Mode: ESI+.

spec = Spectrum(Id="S1", Charge="1+", PrecursorMz=185.0806, peakList=[(79.0544, 0.26, "C6H7+"), (84.9597, 0.20), (85.0285, 1.00, "C4H5O2+"), (85.0648, 0.29, "C5H9O+"), (93.0699, 0.28, "C7H9+ loss of C2H4O4"), (95.0491, 0.36, "C6H7O+ loss of C3H6O3"), (97.0648, 0.27, "C6H9O+ loss of C3H4O3"), (107.0490, 0.19, "C7H7O+ loss of C2H6O3"), (109.0648, 0.28, "C7H9O+ loss of C2H4O3"), (113.0596, 0.37, "C6H9O2+ loss of C3H4O2"), (114.0550, 0.48), (121.0647, 0.59, "C8H9O+ loss of CH2O2 + H2O"), (125.0597, 0.43, "C7H9O2+ loss of C2H4O2"), (126.0549, 0.24), (139.0753, 0.37, "C8H11O2+ loss of CH2O2"), (141.0546, 0.88, "C7H9O3+ loss of C2H4O"), (149.0596, 0.28, "C9H9O2+ loss of 2 H2O"), (167.0700, 0.23, "C9H11O3+ loss of H2O")])
-> The ion is C9H13O4+. Confidence 0.99. Observed at 0.5 min.

spec = Spectrum(Id="S2", Charge="1+", PrecursorMz=189.1233, peakList=[(57.0340, 0.04, "C3H5O+"), (69.0701, 0.04, "C5H9+"), (75.0555, 0.14, "C2H7N2O+"), (81.0700, 0.08, "C6H9+"), (83.0491, 0.04, "C5H7O+"), (86.0965, 1.00, "C5H12N+"), (87.0440, 0.15, "C4H7O2+"), (93.0699, 0.03), (95.0492, 0.05, "C6H7O+ loss of C2H10N2O2"), (97.0647, 0.03), (99.0441, 0.03), (101.0597, 0.03), (111.0803, 0.05, "C7H11O+ loss of CH6N2O2"), (113.0597, 0.05, "C6H9O2+ loss of C2H8N2O"), (115.0390, 0.10, "C5H7O3+ loss of C3H10N2"), (125.0597, 0.08, "C7H9O2+ loss of CH8N2O"), (132.1018, 0.59, "C6H14NO2+ loss of C2H3NO"), (143.1179, 0.60, "C7H15N2O+ loss of CH2O2")])
-> C8H17N2O3+; most likely C8H16N2O3 as [M+H]+. No structure assigned. Likely class: Carboxylic acids and derivatives. Confidence 0.93. Observed at 0.5 min.
Structure candidates for C8H16N2O3 [M+H]+, most likely first: Gly-Ile, CCC(C)C(NC(=O)CN)C(=O)O (15%); Gly-Leu, CC(C)CC(NC(=O)CN)C(=O)O (12%); other (73%)

spec = Spectrum(Id="S3", Charge="1+", PrecursorMz=109.0284, peakList=[(53.0391, 0.10, "C4H5+ loss of C2O2"), (81.0336, 1.00, "C5H5O+ loss of CO"), (82.0369, 0.03), (87.0040, 0.16), (109.0284, 0.34, "precursor")])
-> The ion is C6H5O2+. Confidence 1.00. Observed at 0.5 min.
Structure candidates, most likely first: 1,4-benzoquinone, O=C1C=CC(=O)C=C1 as [M+H]+ (27%); 5-Hydroxymethyl-2-furancarboxaldehyde, O=Cc1ccc(CO)o1 as [M+H-H2O]+ (10%); 1,2-Benzoquinone, O=C1C=CC=CC1=O as [M+H]+ (6%); other (57%)

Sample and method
Source given for the study: environmental samples
Acquired on: Q Exactive
Preparation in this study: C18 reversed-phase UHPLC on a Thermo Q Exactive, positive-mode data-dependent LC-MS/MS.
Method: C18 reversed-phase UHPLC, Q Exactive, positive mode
Study: EMP 500 Metabolomics
Keywords: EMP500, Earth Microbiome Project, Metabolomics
